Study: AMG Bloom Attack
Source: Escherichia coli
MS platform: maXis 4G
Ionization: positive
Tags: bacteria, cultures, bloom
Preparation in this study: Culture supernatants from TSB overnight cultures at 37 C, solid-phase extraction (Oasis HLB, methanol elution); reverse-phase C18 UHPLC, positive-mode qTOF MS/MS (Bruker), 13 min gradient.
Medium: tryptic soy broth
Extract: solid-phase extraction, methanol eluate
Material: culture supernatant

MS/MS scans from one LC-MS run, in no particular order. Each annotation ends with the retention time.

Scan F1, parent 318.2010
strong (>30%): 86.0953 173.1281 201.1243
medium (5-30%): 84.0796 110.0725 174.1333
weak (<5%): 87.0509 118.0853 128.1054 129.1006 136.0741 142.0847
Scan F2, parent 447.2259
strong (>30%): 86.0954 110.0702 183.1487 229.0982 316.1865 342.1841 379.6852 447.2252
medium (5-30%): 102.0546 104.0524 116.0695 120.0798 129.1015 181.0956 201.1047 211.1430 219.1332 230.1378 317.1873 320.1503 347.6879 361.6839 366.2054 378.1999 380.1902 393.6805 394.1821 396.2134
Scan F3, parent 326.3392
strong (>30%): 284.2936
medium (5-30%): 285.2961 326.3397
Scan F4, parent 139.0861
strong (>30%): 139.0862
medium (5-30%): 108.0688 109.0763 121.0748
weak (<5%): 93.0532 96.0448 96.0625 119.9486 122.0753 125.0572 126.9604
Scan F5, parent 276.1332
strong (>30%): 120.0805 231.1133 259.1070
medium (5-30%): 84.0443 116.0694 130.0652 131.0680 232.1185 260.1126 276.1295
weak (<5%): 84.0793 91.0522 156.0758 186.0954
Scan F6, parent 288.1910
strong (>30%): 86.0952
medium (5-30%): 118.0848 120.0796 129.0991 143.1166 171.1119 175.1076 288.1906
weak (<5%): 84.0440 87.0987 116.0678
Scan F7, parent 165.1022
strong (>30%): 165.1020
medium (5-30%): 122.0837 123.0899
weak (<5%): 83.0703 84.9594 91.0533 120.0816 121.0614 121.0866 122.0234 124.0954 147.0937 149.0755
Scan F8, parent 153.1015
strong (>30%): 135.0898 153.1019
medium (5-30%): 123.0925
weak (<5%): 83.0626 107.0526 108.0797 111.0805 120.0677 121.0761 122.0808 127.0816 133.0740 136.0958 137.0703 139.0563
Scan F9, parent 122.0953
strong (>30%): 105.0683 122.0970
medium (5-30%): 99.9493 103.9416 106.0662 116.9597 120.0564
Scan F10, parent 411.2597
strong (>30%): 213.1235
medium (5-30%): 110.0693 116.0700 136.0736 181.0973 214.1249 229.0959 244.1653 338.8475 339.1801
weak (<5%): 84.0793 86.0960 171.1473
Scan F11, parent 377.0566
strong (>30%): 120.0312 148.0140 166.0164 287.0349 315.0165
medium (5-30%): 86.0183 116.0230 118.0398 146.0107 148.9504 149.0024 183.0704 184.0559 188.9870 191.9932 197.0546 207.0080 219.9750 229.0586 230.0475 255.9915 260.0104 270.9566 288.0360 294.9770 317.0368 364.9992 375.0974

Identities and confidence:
F1 (318.2010): Ion C14H28N3O5+, likely [M+H]+ of C14H27N3O5; structure open. Class: Carboxylic acids and derivatives. It comes off at 1.77 min.
Candidates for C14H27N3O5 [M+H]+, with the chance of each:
- Ser-Leu-Val, CC(C)CC(NC(=O)C(N)CO)C(=O)NC(C(=O)O)C(C)C 19%
- Ser-Ile-Val, CCC(C)C(NC(=O)C(N)CO)C(=O)NC(C(=O)O)C(C)C 11%
- something else 70%
Assigned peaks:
- 84.0796: C5H10N+
- 86.0953: C5H12N+
- 118.0853: C5H12NO2+
- 128.1054: C7H14NO+ loss of C7H14N2O4
- 129.1006: C6H13N2O+ loss of C8H15NO4
- 136.0741: C8H10NO+ loss of C6H18N2O4
- 142.0847: C7H12NO2+ loss of C7H16N2O3
- 173.1281: C8H17N2O2+ loss of C6H11NO3
- 201.1243: C9H17N2O3+ loss of C5H11NO2
F2 (447.2259): Ion C19H35N4O6S+, likely [M+H]+ of C19H34N4O6S; structure open. It comes off at 1.99 min.
Candidates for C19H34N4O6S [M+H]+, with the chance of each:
- CSCCC(N)C(=O)N1CCCC1C(=O)NC(CC(C)C)C(=O)NC(CO)C(=O)O (in silico) 8%
- CCC(C)C(NC(=O)C1CCCN1C(=O)C(N)CCSC)C(=O)NC(CO)C(=O)O (in silico) 7%
- something else 85%
Assigned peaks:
- 86.0954: C5H12N+
- 102.0546: C4H8NO2+
- 104.0524: C4H10NS+
- 110.0702: C5H8N3+
- 116.0695: C5H10NO2+
- 120.0798: C8H10N+
- 129.1015: C6H13N2O+
- 181.0956: C9H13N2O2+
- 183.1487: C10H19N2O+
- 201.1047: C9H17N2OS+
- 211.1430: C11H19N2O2+
- 219.1332: C9H19N2O4+
- 230.1378: C11H20NO4+
- 342.1841: C16H28N3O3S+ loss of C3H7NO3
- 366.2054: C15H32N3O5S+ loss of C4H3NO
- 378.1999: C19H28N3O5+ loss of H7NOS
- 394.1821: C19H28N3O4S+ loss of 2 H2O + NH3
- 447.2252: C19H35N4O6S+ precursor
F3 (326.3392): Ion C21H44NO+, likely [M+H]+ of C21H43NO; structure open. It comes off at 7.82 min.
Candidates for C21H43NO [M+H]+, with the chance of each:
- N-propan-2-yloctadecanamide, CCCCCCCCCCCCCCCCCC(=O)NC(C)C 33%
- 16-methyl-N-propan-2-ylheptadecanamide, CC(C)CCCCCCCCCCCCCCC(=O)NC(C)C 3%
- something else 64%
Assigned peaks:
- 284.2936: C18H38NO+ loss of C3H6
- 326.3397: C21H44NO+ precursor
F4 (139.0861): Ion C7H11N2O+, likely [M+H]+ of C7H10N2O; structure open. It comes off at 10.88 min.
Candidates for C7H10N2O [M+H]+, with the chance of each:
- 2-(3-methylpyrazin-2-yl)ethanol, Cc1nccnc1CCO 16%
- 2-(6-methylpyrazin-2-yl)ethanol, Cc1cncc(CCO)n1 16%
- 2-(5-methylpyrazin-2-yl)ethanol, Cc1cnc(CCO)cn1 5%
- 3-(2-methyl-1H-imidazol-5-yl)prop-2-en-1-ol, Cc1ncc(C=CCO)[nH]1 3%
- something else 60%
Assigned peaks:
- 96.0448: C5H6NO+ loss of C2H5N
- 109.0763: C6H9N2+ loss of CH2O
- 121.0748: C7H9N2+ loss of H2O
- 139.0862: C7H11N2O+ precursor
F5 (276.1332): Ion formula C14H18N3O3+; adduct and structure open. It comes off at 1.59 min.
Candidates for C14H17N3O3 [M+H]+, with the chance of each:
- Cyclo(S-Phe-S-Gln), NC(=O)CCC1NC(=O)C(Cc2ccccc2)NC1=O 30%
- something else 70%
Assigned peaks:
- 84.0443: C4H6NO+ loss of C10H12N2O2
- 84.0793: C5H10N+ loss of C9H8N2O3
- 116.0694: C5H10NO2+ loss of C9H8N2O
- 120.0805: C8H10N+ loss of C6H8N2O3
- 130.0652: C9H8N+ loss of C5H10N2O3
- 156.0758: C6H10N3O2+ loss of C8H8O
- 231.1133: C13H15N2O2+ loss of CH3NO
- 259.1070: C14H15N2O3+ loss of NH3
F6 (288.1910): Ion C13H26N3O4+, likely [M+H]+ of C13H25N3O4; structure open. It comes off at 1.65 min.
Candidates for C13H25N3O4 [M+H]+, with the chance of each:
- Leu-Gly-Val, CC(C)CC(N)C(=O)NCC(=O)NC(C(=O)O)C(C)C 28%
- Ile-Gly-Val, CCC(C)C(N)C(=O)NCC(=O)NC(C(=O)O)C(C)C 17%
- something else 55%
Assigned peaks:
- 84.0440: C4H6NO+
- 86.0952: C5H12N+
- 118.0848: C5H12NO2+ loss of C8H14N2O2
- 120.0796: C8H10N+ loss of C5H16N2O4
- 143.1166: C7H15N2O+ loss of C6H11NO3
- 171.1119: C8H15N2O2+ loss of C5H11NO2
- 175.1076: C7H15N2O3+ loss of C6H11NO
- 288.1906: C13H26N3O4+ precursor
F7 (165.1022): Ion C9H13N2O+, likely [M+H]+ of C9H12N2O; structure open. It comes off at 1.87 min.
Assigned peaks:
- 91.0533: C7H7+ loss of C2H6N2O
- 120.0816: C8H10N+ loss of CH3NO
- 123.0899: C7H11N2+ loss of C2H2O
- 165.1020: C9H13N2O+ precursor
F8 (153.1015): Ion C8H13N2O+, likely [M+H]+ of C8H12N2O; structure open. It comes off at 1.59 min.
Candidates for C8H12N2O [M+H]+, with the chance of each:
- 2-(3,6-dimethylpyrazin-2-yl)ethanol, Cc1cnc(C)c(CCO)n1 30%
- 2-(5,6-dimethylpyrazin-2-yl)ethanol, Cc1ncc(CCO)nc1C 7%
- Cc1cnc(CCO)c(C)n1 (in silico) 6%
- something else 57%
Assigned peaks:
- 108.0797: C7H10N+ loss of CH3NO
- 111.0805: C7H11O+ loss of CH2N2
- 121.0761: C7H9N2+ loss of CH4O
- 123.0925: C7H11N2+ loss of CH2O
- 135.0898: C8H11N2+ loss of H2O
- 137.0703: C7H9N2O+ loss of CH4
- 153.1019: C8H13N2O+ precursor
F9 (122.0953): Ion formula C8H12N+; adduct and structure open. Class: Benzene and substituted derivatives. It comes off at 10.39 min.
Assigned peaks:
- 105.0683: C8H9+ loss of NH3
- 106.0662: C7H8N+ loss of CH4
- 122.0970: C8H12N+ precursor
F10 (411.2597): Ion C20H35N4O5+, likely [M+H]+ of C20H34N4O5; structure open. Class: Polypeptides. It comes off at 1.80 min.
Candidates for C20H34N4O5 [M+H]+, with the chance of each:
- CC(C)C(N)C(=O)NC(C(=O)N1CCCC1C(=O)N1CCCC1C(=O)O)C(C)C 19%
- something else 81%
Assigned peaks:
- 84.0793: C5H10N+
- 86.0960: C5H12N+
- 116.0700: C5H10NO2+
- 171.1473: C9H19N2O+
- 181.0973: C9H13N2O2+
- 213.1235: C10H17N2O3+ loss of C10H18N2O2
- 244.1653: C11H22N3O3+ loss of C9H13NO2
F11 (377.0566): C18H12F3N2O2S+ fits the precursor and fragments; [M+H]+ of C18H11F3N2O2S. Structure not assigned. It comes off at 3.61 min.
Assigned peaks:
- 191.9932: C6H4F2NO2S+ loss of C12H8FN
- 315.0165: C16H6F3N2S+ loss of C2H6O2
- 317.0368: C16H8F3N2S+ loss of C2H4O2
